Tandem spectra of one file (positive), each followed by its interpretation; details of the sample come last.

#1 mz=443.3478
81.071 = 285 C6H9+, 83.086 = 155 C6H11+, 85.029 = 588 C4H5O2+,
95.086 = 307 C7H11+, 97.102 = 138 C7H13+, 109.102 = 268 C8H13+,
123.117 = 159 C9H15+, 139.075 = 152 C8H11O2+, 149.096 = 810 C10H13O+,
165.091 = 999 C10H13O2+, 177.092 = 128 C11H13O2+, 179.070 = 330 C10H11O3+,
205.123 = 113 C13H17O2+, 425.338 = 146 C24H45N2O4+ (H2O lost)
-> Level 4: C24H46N2O5 | [M+H]+. Retention 623 s.

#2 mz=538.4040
81.071 = 58 C6H9+, 95.086 = 76 C7H11+, 104.108 = 66 C5H14NO+,
109.102 = 95 C8H13+, 121.102 = 40 C9H13+, 123.118 = 47 C9H15+,
135.117 = 79 C10H15+, 142.027 = 999 C2H9NO4P+, 147.118 = 115 C11H15+,
149.133 = 52 C11H17+, 161.133 = 97 C12H17+, 175.149 = 77 C13H19+,
184.074 = 111 C5H15NO4P+, 397.384 = 259 C29H49+
-> The ion is C31H57NO4P+. Class: Steroids and steroid derivatives. Estimated probability 1.00. Retention 601 s.

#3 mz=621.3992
81.071 = 37, 83.086 = 38, 85.029 = 33,
97.102 = 28, 141.018 = 122 C6H5O4+, 149.096 = 57 C10H13O+,
163.112 = 55 C11H15O+, 165.091 = 999 C10H13O2+, 177.091 = 35,
191.107 = 48 C12H15O2+, 203.107 = 64 C13H15O2+, 205.123 = 124 C13H17O2+,
427.358 = 50 C29H47O2+, 445.368 = 151 C29H49O3+
-> The ion is C35H57O9+. Class: Prenol lipids. Estimated probability 0.92. Retention 613 s.

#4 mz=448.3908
90.977 = 48, 107.967 = 33, 121.065 = 29,
136.088 = 68, 137.096 = 26, 158.964 = 33,
164.083 = 510 C10H12O2+•, 165.091 = 999 C10H13O2+, 205.123 = 128 C13H17O2+,
226.952 = 23, 430.381 = 963 C27H48N3O+ (H2O lost)
-> Formula only (level 4): C27H49N3O2, [M+H]+. Retention 694 s.

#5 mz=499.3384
107.050 = 265 C7H7O+, 108.053 = 65, 163.112 = 131 C11H15O+,
164.115 = 84, 191.107 = 54 C12H15O2+, 219.174 = 59 C15H23O+,
220.178 = 65, 247.170 = 75 C16H23O2+, 248.173 = 58,
285.148 = 87, 286.152 = 111 C13H22N2O5+•, 342.215 = 49,
481.329 = 999 C26H45N2O6+ (H2O lost), 499.332 = 447
-> Best formula C26H46N2O7 as [M+H]+; not identified further. Retention 647 s.

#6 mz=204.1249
81.045 = 82 C4H5N2+, 95.061 = 112 C5H7N2+, 110.072 = 96 C5H8N3+ (C5H6N2 lost),
121.076 = 101 C7H9N2+ (C3H5N3 lost), 122.072 = 287 C6H8N3+ (C4H6N2 lost), 124.087 = 97 C6H10N3+ (C4H4N2 lost),
136.087 = 169 C7H10N3+ (C3H4N2 lost), 146.072 = 124 C8H8N3+ (C2H6N2 lost), 162.102 = 159 C9H12N3+ (CH2N2 lost),
163.098 = 566 C8H11N4+ (C2H3N lost), 164.106 = 155 C8H12N4+•, 177.114 = 134,
187.098 = 272 C10H11N4+ (NH3 lost), 204.125 = 999 C10H14N5+ (precursor)
-> The ion is C10H14N5+. Estimated probability 1.00. Retention 813 s.

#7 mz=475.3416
81.071 = 822 C6H9+, 83.086 = 639 C6H11+, 95.086 = 999 C7H11+,
97.102 = 737 C7H13+, 107.086 = 429 C8H11+, 109.102 = 771 C8H13+,
111.117 = 436 C8H15+, 123.117 = 499 C9H15+, 137.060 = 503 C8H9O2+,
165.091 = 926 C10H13O2+, 167.071 = 424 C9H11O3+, 203.107 = 426 C13H15O2+,
439.322 = 470 C29H43O3+ (2 H2O lost), 457.331 = 543 C29H45O4+ (H2O lost)
-> Tentative composition C29H47O5+. Estimated probability 0.84. Retention 643 s.

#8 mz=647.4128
165.091 = 191 C10H13O2+, 199.021 = 36, 317.208 = 31,
471.382 = 999 C29H52NaO3+, 647.412 = 289 C35H60NaO9+ (precursor)
-> Ion C35H60NaO9+, likely [M+Na]+ of C35H60O9; structure open. Estimated probability 0.97. Retention 616 s.

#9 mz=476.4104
81.071 = 57 C6H9+, 85.102 = 56 C6H13+, 151.076 = 191 C9H11O2+,
165.091 = 105 C10H13O2+, 167.070 = 863 C9H11O3+, 177.091 = 54 C11H13O2+,
181.086 = 58 C10H13O3+, 189.092 = 69 C12H13O2+, 193.086 = 110 C11H13O3+,
203.107 = 73 C13H15O2+, 207.102 = 149 C12H15O3+, 221.118 = 74 C13H17O3+,
413.341 = 54 C28H45O2+ (C2H9NO lost), 431.352 = 999 C28H47O3+ (C2H7N lost)
-> C30H54NO3+ fits the precursor and fragments; [M+H]+ of C30H53NO3. Structure not assigned. Retention 699 s.

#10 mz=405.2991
95.086 = 30, 123.081 = 28, 151.076 = 999 C9H11O2+,
177.092 = 36, 191.107 = 260 C12H15O2+, 205.123 = 74 C13H17O2+,
328.013 = 78, 387.291 = 79 C25H39O3+ (H2O lost)
-> The ion is C25H41O4+. Class: Prenol lipids. Estimated probability 1.00. Retention 612 s.

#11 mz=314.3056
81.071 = 95 C6H9+, 83.086 = 94 C6H11+, 85.102 = 94 C6H13+,
91.922 = 36, 95.086 = 177 C7H11+, 97.101 = 92 C7H13+,
109.102 = 85 C8H13+, 111.117 = 39 C8H15+, 123.117 = 41 C9H15+,
268.098 = 37, 296.295 = 203 C19H38NO+ (H2O lost), 297.279 = 630 C19H37O2+ (NH3 lost),
314.306 = 999 C19H40NO2+ (precursor)
-> Neutral formula C19H39NO2 ([M+H]+); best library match Heptadecanoyl Ethanolamide, SMILES CCCCCCCCCCCCCCCCC(=O)NCCO. Chain isomers are possible. (Organic nitrogen compounds > Organonitrogen compounds). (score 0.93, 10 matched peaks). Retention 619 s.

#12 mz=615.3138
95.085 = 29, 148.073 = 208 C7H11NNaO+, 171.118 = 45 C13H15+,
202.084 = 861 C10H13NNaO2+, 311.138 = 103 C16H20N2NaO3+, 315.168 = 999,
327.168 = 391, 615.310 = 192 C33H44N4NaO6+ (precursor)
-> Ion C33H44N4NaO6+, likely [M+Na]+ of C33H44N4O6; structure open. Class: Tetrapyrroles and derivatives. Estimated probability 0.97. Retention 589 s.
Ranked candidates for C33H44N4O6 [M+Na]+: C=CC1=C(C)C(Cc2[nH]c(CC3=C(CCC(=O)O)C(C)C(=CC4NC(=O)C(C)C4CC)N3)c(CCC(=O)O)c2C)NC1=O: 0.14; other: 0.86

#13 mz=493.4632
81.071 = 823 C6H9+, 83.086 = 786 C6H11+, 95.086 = 999 C7H11+,
97.102 = 856 C7H13+, 109.102 = 583 C8H13+, 111.117 = 225 C8H15+,
121.101 = 284 C9H13+, 123.117 = 285 C9H15+, 133.101 = 165 C10H13+,
135.117 = 232 C10H15+, 250.253 = 196, 452.360 = 174,
457.440 = 178 C32H57O+ (2 H2O lost), 475.452 = 251 C32H59O2+ (H2O lost)
-> Tentative composition C32H61O3+. Estimated probability 0.53. Retention 722 s.

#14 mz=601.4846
79.055 = 188 C6H7+, 81.070 = 999 C6H9+, 95.086 = 922 C7H11+,
97.102 = 185 C7H13+, 107.086 = 187 C8H11+, 109.102 = 525 C8H13+,
121.101 = 189 C9H13+, 123.117 = 209 C9H15+, 131.086 = 265 C10H11+,
137.133 = 260 C10H17+, 173.133 = 259 C13H17+, 187.149 = 241 C14H19+,
293.247 = 402, 601.487 = 690 C38H65O5+ (precursor)
-> Level 3: related to DG 36:6, with -C (-12.0000 Da). That gives C38H64O5 ([M+H]+). The link is tentative. Retention 692 s.

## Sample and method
Organism or sample type: Mus musculus
MS platform: Q Exactive
Sample: material: feces; health: healthy; extract: methanol-water (4:1); method: C18 reverse phase, positive ESI, Q Exactive
Project: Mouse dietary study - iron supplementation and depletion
